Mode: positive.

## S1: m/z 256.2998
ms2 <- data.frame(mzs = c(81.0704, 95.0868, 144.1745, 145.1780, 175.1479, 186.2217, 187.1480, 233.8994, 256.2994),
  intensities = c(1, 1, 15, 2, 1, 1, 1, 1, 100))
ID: The ion is C17H38N+. Class: Organonitrogen compounds. (p = 1.00). RT 7.5 min.
Peak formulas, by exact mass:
  144.1745: C9H22N+
  256.2994: C17H38N+ precursor

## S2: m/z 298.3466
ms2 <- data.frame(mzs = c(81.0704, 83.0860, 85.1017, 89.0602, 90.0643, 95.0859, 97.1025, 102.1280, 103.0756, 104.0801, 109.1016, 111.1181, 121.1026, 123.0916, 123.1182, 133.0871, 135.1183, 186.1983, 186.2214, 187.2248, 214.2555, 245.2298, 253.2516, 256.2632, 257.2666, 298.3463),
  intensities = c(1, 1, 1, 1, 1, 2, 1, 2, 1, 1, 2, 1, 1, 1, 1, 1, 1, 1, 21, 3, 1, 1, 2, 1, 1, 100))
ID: The ion is C20H44N+. Class: Organonitrogen compounds. (p = 0.97). RT 7.6 min.
Peak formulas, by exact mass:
  83.0860: C6H11+
  85.1017: C6H13+
  97.1025: C7H13+
  102.1280: C6H16N+
  186.2214: C12H28N+
  298.3463: C20H44N+ precursor

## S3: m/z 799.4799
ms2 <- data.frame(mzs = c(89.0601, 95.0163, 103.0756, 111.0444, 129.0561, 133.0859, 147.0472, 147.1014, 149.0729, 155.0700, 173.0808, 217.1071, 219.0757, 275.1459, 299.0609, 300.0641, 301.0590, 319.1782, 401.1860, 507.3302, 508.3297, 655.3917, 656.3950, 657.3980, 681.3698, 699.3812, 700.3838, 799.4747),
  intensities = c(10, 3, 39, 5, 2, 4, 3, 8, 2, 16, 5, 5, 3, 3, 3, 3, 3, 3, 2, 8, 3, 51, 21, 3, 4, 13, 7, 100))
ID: No annotation. RT 7.6 min.

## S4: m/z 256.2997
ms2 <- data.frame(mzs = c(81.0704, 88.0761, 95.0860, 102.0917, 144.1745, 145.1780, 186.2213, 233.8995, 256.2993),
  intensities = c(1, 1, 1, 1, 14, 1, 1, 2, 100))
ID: The ion is C17H38N+. Class: Organonitrogen compounds. (p = 1.00). RT 7.7 min.
Peak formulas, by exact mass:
  144.1745: C9H22N+
  186.2213: C12H28N+ loss of C5H10
  256.2993: C17H38N+ precursor

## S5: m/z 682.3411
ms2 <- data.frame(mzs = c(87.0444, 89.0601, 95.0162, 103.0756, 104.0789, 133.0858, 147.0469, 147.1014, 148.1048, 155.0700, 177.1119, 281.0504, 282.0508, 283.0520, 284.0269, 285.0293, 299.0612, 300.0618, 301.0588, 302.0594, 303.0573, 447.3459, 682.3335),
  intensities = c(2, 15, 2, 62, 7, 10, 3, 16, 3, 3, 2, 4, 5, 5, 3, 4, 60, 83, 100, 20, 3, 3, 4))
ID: Unknown. RT 7.7 min.

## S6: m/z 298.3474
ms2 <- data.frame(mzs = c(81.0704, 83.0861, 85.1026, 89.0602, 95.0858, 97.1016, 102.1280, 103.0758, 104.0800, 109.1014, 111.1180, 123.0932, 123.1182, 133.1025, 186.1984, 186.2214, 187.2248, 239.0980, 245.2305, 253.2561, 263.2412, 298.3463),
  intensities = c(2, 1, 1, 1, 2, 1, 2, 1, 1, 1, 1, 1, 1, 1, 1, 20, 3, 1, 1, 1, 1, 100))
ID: The ion is C20H44N+. Class: Organonitrogen compounds. (p = 0.97). RT 7.7 min.
Peak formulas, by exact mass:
  83.0861: C6H11+
  97.1016: C7H13+
  102.1280: C6H16N+
  186.2214: C12H28N+
  298.3463: C20H44N+ precursor

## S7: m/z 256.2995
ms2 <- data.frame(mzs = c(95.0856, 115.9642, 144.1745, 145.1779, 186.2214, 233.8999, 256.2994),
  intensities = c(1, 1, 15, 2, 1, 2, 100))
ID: The ion is C17H38N+. Class: Organonitrogen compounds. (p = 1.00). RT 7.8 min.
Peak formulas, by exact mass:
  144.1745: C9H22N+
  186.2214: C12H28N+ loss of C5H10
  256.2994: C17H38N+ precursor

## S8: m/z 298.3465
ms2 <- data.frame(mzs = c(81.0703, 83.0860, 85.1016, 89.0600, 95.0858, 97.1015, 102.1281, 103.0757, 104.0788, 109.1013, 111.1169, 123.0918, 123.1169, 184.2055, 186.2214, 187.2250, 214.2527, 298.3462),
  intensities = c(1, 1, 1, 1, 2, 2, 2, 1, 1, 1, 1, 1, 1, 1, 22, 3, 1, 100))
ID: The ion is C20H44N+. Class: Organonitrogen compounds. (p = 0.97). RT 7.9 min.
Peak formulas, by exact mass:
  83.0860: C6H11+
  97.1015: C7H13+
  102.1281: C6H16N+
  186.2214: C12H28N+
  298.3462: C20H44N+ precursor

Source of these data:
Species: Homo sapiens
Instrument: Q Exactive
Preparation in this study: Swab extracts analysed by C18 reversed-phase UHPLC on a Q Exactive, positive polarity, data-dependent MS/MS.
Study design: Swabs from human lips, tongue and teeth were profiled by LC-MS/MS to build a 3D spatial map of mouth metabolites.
Material: mouth swab
Method: C18 RP-UHPLC, Q Exactive, positive mode
Dataset: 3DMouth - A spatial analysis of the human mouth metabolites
Tags: Human, Swab, Mouth, Teeth
Accession: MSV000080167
